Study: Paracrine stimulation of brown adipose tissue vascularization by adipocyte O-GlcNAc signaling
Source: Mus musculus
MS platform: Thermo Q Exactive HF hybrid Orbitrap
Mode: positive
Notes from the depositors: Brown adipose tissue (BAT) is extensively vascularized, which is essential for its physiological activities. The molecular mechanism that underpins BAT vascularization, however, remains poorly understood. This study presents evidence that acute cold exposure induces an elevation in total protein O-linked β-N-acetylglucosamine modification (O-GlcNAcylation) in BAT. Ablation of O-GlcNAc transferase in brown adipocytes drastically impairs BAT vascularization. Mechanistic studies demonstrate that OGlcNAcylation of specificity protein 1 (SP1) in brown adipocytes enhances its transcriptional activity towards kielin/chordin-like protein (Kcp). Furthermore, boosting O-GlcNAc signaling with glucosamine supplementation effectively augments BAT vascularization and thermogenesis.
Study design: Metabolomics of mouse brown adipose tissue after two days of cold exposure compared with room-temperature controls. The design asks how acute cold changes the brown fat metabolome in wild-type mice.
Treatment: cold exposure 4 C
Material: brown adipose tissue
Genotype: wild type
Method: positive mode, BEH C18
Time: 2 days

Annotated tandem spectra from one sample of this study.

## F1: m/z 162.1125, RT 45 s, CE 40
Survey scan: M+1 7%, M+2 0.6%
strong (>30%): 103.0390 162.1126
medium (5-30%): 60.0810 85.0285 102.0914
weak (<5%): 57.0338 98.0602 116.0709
Composition C7H16NO3+; not identified further. Estimated probability 1.00.
Peak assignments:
- m/z 57.0338 C3H5O+
- m/z 60.0810 C3H10N+
- m/z 85.0285 C4H5O2+ (C3H11NO lost)
- m/z 98.0602 C5H8NO+ (C2H8O2 lost)
- m/z 102.0914 C5H12NO+ (C2H4O2 lost)
- m/z 103.0390 C4H7O3+ (C3H9N lost)
- m/z 162.1126 C7H16NO3+ (precursor)

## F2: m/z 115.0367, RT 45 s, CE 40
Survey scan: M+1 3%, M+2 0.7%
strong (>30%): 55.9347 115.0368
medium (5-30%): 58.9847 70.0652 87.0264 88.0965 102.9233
Unknown.

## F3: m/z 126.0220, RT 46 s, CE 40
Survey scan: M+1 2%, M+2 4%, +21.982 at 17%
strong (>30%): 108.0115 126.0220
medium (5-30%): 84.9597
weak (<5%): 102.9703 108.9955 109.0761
Taurine, NCCS(=O)(=O)O; C2H7NO3S, [M+H]+. No standard was run. Likely class: Organic sulfonic acids and derivatives. Estimated probability 0.93.
Structure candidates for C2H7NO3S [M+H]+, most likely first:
- Taurine, NCCS(=O)(=O)O: 93%
- something else: 7%
Peak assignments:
- m/z 108.0115 C2H6NO2S+ (H2O lost)
- m/z 108.9955 C2H5O3S+ (NH3 lost)
- m/z 126.0220 C2H8NO3S+ (precursor)

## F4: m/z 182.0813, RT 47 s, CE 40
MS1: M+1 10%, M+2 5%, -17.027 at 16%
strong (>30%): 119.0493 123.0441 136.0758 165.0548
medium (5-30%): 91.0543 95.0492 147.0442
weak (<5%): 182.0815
Composition C9H12NO3+; not identified further. Likely class: Carboxylic acids and derivatives. Estimated probability 1.00.
Peak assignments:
- m/z 91.0543 C7H7+ (C2H5NO3 lost)
- m/z 95.0492 C6H7O+ (C3H5NO2 lost)
- m/z 119.0493 C8H7O+ (CH5NO2 lost)
- m/z 123.0441 C7H7O2+ (C2H5NO lost)
- m/z 136.0758 C8H10NO+ (CH2O2 lost)
- m/z 147.0442 C9H7O2+ (H2O + NH3 lost)
- m/z 165.0548 C9H9O3+ (NH3 lost)
- m/z 182.0815 C9H12NO3+ (precursor)

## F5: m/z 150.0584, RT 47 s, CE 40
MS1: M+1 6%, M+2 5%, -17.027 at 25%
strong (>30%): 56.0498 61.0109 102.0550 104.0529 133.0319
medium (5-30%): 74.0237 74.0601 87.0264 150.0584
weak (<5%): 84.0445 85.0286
C5H11NO2S, seen as [M+H]+. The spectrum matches Methionine, CSCCC(N)C(=O)O (MSI level 2). (Organic acids and derivatives > Carboxylic acids and derivatives).
Peak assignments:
- m/z 56.0498 C3H6N+ (C2H6O2S lost)
- m/z 61.0109 C2H5S+ (C3H7NO2 lost)
- m/z 74.0237 C2H4NO2+ (C3H8S lost)
- m/z 74.0601 C3H8NO+ (C2H4OS lost)
- m/z 84.0445 C4H6NO+ (CH6OS lost)
- m/z 85.0286 C4H5O2+ (CH7NS lost)
- m/z 87.0264 C4H7S+ (CH5NO2 lost)
- m/z 102.0550 C4H8NO2+ (CH4S lost)
- m/z 104.0529 C4H10NS+ (CH2O2 lost)
- m/z 133.0319 C5H9O2S+ (NH3 lost)
- m/z 150.0584 C5H12NO2S+ (precursor)

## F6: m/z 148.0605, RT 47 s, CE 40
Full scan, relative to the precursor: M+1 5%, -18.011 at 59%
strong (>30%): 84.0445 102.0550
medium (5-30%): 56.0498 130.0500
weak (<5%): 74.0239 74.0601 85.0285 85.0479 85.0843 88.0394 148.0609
Level 2: glutamic acid | C5H9NO4 | [M+H]+ | NC(CCC(=O)O)C(=O)O. (Organic acids and derivatives > Carboxylic acids and derivatives).
Peak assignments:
- m/z 56.0498 C3H6N+ (C2H4O4 lost)
- m/z 84.0445 C4H6NO+ (CH2O2 + H2O lost)
- m/z 85.0285 C4H5O2+ (CH5NO2 lost)
- m/z 102.0550 C4H8NO2+ (CH2O2 lost)
- m/z 130.0500 C5H8NO3+ (H2O lost)
- m/z 148.0609 C5H10NO4+ (precursor)

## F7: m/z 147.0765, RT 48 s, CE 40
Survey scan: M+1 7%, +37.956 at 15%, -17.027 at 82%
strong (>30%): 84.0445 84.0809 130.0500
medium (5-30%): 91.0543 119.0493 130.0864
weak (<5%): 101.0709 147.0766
Glutamine, NC(=O)CCC(N)C(=O)O; C5H10N2O3, [M+H]+. No standard was run. Likely class: Carboxylic acids and derivatives. Estimated probability 0.92.
Structure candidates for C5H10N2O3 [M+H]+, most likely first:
- Glutamine, NC(=O)CCC(N)C(=O)O: 92%
- something else: 8%
Peak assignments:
- m/z 84.0445 C4H6NO+ (CH5NO2 lost)
- m/z 130.0500 C5H8NO3+ (NH3 lost)
- m/z 147.0766 C5H11N2O3+ (precursor)

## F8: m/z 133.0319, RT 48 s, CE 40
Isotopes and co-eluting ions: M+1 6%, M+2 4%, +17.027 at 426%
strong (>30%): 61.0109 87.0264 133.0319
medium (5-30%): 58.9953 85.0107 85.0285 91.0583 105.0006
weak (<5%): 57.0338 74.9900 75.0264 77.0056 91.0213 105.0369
Composition C5H9O2S+; not identified further. Likely class: Lactones. Estimated probability 1.00.
Peak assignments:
- m/z 58.9953 C2H3S+ (C3H6O2 lost)
- m/z 61.0109 C2H5S+ (C3H4O2 lost)
- m/z 85.0107 C4H5S+ (CH4O2 lost)
- m/z 85.0285 C4H5O2+ (CH4S lost)
- m/z 87.0264 C4H7S+ (CH2O2 lost)
- m/z 105.0006 C3H5O2S+ (C2H4 lost)
- m/z 133.0319 C5H9O2S+ (precursor)

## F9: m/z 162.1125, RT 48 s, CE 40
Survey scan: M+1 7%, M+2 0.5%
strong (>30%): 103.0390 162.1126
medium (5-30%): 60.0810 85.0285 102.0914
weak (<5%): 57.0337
Composition C7H16NO3+; not identified further. Estimated probability 1.00.
Peak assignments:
- m/z 60.0810 C3H10N+
- m/z 85.0285 C4H5O2+ (C3H11NO lost)
- m/z 102.0914 C5H12NO+ (C2H4O2 lost)
- m/z 103.0390 C4H7O3+ (C3H9N lost)
- m/z 162.1126 C7H16NO3+ (precursor)

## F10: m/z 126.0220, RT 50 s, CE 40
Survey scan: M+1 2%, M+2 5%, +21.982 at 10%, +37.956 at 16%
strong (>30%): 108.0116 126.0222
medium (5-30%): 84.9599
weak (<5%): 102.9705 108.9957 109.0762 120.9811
Taurine, NCCS(=O)(=O)O; C2H7NO3S, [M+H]+. No standard was run. Likely class: Organic sulfonic acids and derivatives. Estimated probability 0.95.
Structure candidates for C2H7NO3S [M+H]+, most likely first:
- Taurine, NCCS(=O)(=O)O: 95%
- something else: 5%
Peak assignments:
- m/z 108.0116 C2H6NO2S+ (H2O lost)
- m/z 108.9957 C2H5O3S+ (NH3 lost)
- m/z 126.0222 C2H8NO3S+ (precursor)

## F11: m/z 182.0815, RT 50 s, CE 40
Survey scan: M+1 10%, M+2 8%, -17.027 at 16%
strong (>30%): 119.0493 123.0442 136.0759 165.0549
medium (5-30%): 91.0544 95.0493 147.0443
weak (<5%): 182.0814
[M+H]+ of Tyrosine (C9H11NO3); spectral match. OC(=O)C(N)Cc1ccc(O)cc1. Belongs to Carboxylic acids and derivatives.
Peak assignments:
- m/z 91.0544 C7H7+ (C2H5NO3 lost)
- m/z 95.0493 C6H7O+ (C3H5NO2 lost)
- m/z 119.0493 C8H7O+ (CH5NO2 lost)
- m/z 123.0442 C7H7O2+ (C2H5NO lost)
- m/z 136.0759 C8H10NO+ (CH2O2 lost)
- m/z 147.0443 C9H7O2+ (H2O + NH3 lost)
- m/z 165.0549 C9H9O3+ (NH3 lost)
- m/z 182.0814 C9H12NO3+ (precursor)

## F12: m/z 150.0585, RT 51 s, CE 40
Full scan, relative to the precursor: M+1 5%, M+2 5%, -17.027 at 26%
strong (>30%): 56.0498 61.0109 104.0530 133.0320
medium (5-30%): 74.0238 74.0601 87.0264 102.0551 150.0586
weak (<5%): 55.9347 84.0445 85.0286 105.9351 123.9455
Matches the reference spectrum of Methionine. Formula C5H11NO2S, ion [M+H]+, structure CSCCC(N)C(=O)O. Belongs to Organic acids and derivatives / Carboxylic acids and derivatives.
Peak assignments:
- m/z 56.0498 C3H6N+ (C2H6O2S lost)
- m/z 61.0109 C2H5S+ (C3H7NO2 lost)
- m/z 74.0238 C2H4NO2+ (C3H8S lost)
- m/z 74.0601 C3H8NO+ (C2H4OS lost)
- m/z 84.0445 C4H6NO+ (CH6OS lost)
- m/z 85.0286 C4H5O2+ (CH7NS lost)
- m/z 87.0264 C4H7S+ (CH5NO2 lost)
- m/z 102.0551 C4H8NO2+ (CH4S lost)
- m/z 104.0530 C4H10NS+ (CH2O2 lost)
- m/z 133.0320 C5H9O2S+ (NH3 lost)
- m/z 150.0586 C5H12NO2S+ (precursor)

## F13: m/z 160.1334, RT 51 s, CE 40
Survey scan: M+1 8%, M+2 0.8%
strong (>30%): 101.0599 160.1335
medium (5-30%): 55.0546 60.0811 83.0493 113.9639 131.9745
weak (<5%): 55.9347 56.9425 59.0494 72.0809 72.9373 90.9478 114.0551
Composition C8H18NO2+; not identified further. Estimated probability 1.00.
Peak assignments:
- m/z 55.0546 C4H7+
- m/z 59.0494 C3H7O+
- m/z 60.0811 C3H10N+
- m/z 72.0809 C4H10N+ (C4H8O2 lost)
- m/z 83.0493 C5H7O+ (C3H11NO lost)
- m/z 101.0599 C5H9O2+ (C3H9N lost)
- m/z 160.1335 C8H18NO2+ (precursor)

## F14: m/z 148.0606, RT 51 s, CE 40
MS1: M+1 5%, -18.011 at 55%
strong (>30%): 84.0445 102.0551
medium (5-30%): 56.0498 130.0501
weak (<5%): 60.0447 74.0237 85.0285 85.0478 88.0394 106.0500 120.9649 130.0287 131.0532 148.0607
Neutral formula C5H9NO4 ([M+H]+); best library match glutamic acid, SMILES NC(CCC(=O)O)C(=O)O. Class: Organic acids and derivatives > Carboxylic acids and derivatives.
Peak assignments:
- m/z 56.0498 C3H6N+ (C2H4O4 lost)
- m/z 84.0445 C4H6NO+ (CH2O2 + H2O lost)
- m/z 85.0285 C4H5O2+ (CH5NO2 lost)
- m/z 102.0551 C4H8NO2+ (CH2O2 lost)
- m/z 130.0501 C5H8NO3+ (H2O lost)
- m/z 148.0607 C5H10NO4+ (precursor)

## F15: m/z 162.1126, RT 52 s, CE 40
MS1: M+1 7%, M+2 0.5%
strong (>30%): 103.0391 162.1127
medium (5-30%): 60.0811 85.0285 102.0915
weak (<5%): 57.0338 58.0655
Composition C7H16NO3+; not identified further. Estimated probability 1.00.
Peak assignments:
- m/z 60.0811 C3H10N+
- m/z 85.0285 C4H5O2+ (C3H11NO lost)
- m/z 102.0915 C5H12NO+ (C2H4O2 lost)
- m/z 103.0391 C4H7O3+ (C3H9N lost)
- m/z 162.1127 C7H16NO3+ (precursor)

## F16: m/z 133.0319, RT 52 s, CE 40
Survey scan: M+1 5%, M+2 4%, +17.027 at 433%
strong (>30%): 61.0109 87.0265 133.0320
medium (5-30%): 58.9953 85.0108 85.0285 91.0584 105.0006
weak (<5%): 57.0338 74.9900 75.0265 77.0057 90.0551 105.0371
Composition C5H9O2S+; not identified further. Likely class: Lactones. Estimated probability 1.00.
Peak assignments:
- m/z 58.9953 C2H3S+ (C3H6O2 lost)
- m/z 61.0109 C2H5S+ (C3H4O2 lost)
- m/z 74.9900 C2H3OS+ (C3H6O lost)
- m/z 75.0265 C3H7S+ (C2H2O2 lost)
- m/z 77.0057 C2H5OS+ (C3H4O lost)
- m/z 85.0108 C4H5S+ (CH4O2 lost)
- m/z 85.0285 C4H5O2+ (CH4S lost)
- m/z 87.0265 C4H7S+ (CH2O2 lost)
- m/z 105.0006 C3H5O2S+ (C2H4 lost)
- m/z 105.0371 C4H9OS+ (CO lost)
- m/z 133.0320 C5H9O2S+ (precursor)

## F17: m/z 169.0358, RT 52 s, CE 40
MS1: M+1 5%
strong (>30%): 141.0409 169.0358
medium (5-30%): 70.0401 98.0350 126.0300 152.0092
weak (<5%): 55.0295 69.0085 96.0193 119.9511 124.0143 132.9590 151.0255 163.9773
Uric acid, C5H4N4O3, [M+H]+, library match (level 2). SMILES O=c1[nH]c(=O)c2[nH]c(=O)[nH]c2[nH]1. Belongs to Imidazopyrimidines.
Peak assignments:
- m/z 96.0193 C3H2N3O+ (C2H3NO2 lost)
- m/z 98.0350 C3H4N3O+ (C2HNO2 lost)
- m/z 124.0143 C4H2N3O2+ (CH3NO lost)
- m/z 126.0300 C4H4N3O2+ (HNCO lost)
- m/z 141.0409 C4H5N4O2+ (CO lost)
- m/z 151.0255 C5H3N4O2+ (H2O lost)
- m/z 169.0358 C5H5N4O3+ (precursor)

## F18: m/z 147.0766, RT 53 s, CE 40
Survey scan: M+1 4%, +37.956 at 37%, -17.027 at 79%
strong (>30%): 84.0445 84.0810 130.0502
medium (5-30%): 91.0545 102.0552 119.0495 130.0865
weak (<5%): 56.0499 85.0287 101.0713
Glutamine, NC(=O)CCC(N)C(=O)O; C5H10N2O3, [M+H]+. No standard was run. Likely class: Carboxylic acids and derivatives. Estimated probability 0.92.
Structure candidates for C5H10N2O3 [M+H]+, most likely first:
- Glutamine, NC(=O)CCC(N)C(=O)O: 92%
- something else: 8%
Peak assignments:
- m/z 84.0445 C4H6NO+ (CH5NO2 lost)
- m/z 102.0552 C4H8NO2+ (CH3NO lost)
- m/z 130.0502 C5H8NO3+ (NH3 lost)

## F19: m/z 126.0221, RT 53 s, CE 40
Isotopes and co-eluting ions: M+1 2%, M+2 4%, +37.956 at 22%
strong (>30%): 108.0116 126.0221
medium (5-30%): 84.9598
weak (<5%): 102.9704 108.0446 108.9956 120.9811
Taurine, NCCS(=O)(=O)O; C2H7NO3S, [M+H]+. No standard was run. Likely class: Organic sulfonic acids and derivatives. Estimated probability 0.94.
Structure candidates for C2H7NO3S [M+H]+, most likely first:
- Taurine, NCCS(=O)(=O)O: 94%
- something else: 6%
Peak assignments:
- m/z 108.0116 C2H6NO2S+ (H2O lost)
- m/z 108.9956 C2H5O3S+ (NH3 lost)
- m/z 126.0221 C2H8NO3S+ (precursor)

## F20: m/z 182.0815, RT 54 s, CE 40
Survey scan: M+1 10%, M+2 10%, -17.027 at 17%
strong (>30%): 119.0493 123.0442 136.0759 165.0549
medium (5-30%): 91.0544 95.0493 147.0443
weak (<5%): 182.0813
Composition C9H12NO3+; not identified further. Likely class: Carboxylic acids and derivatives. Estimated probability 1.00.
Peak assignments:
- m/z 91.0544 C7H7+ (C2H5NO3 lost)
- m/z 95.0493 C6H7O+ (C3H5NO2 lost)
- m/z 119.0493 C8H7O+ (CH5NO2 lost)
- m/z 123.0442 C7H7O2+ (C2H5NO lost)
- m/z 136.0759 C8H10NO+ (CH2O2 lost)
- m/z 147.0443 C9H7O2+ (H2O + NH3 lost)
- m/z 165.0549 C9H9O3+ (NH3 lost)
- m/z 182.0813 C9H12NO3+ (precursor)
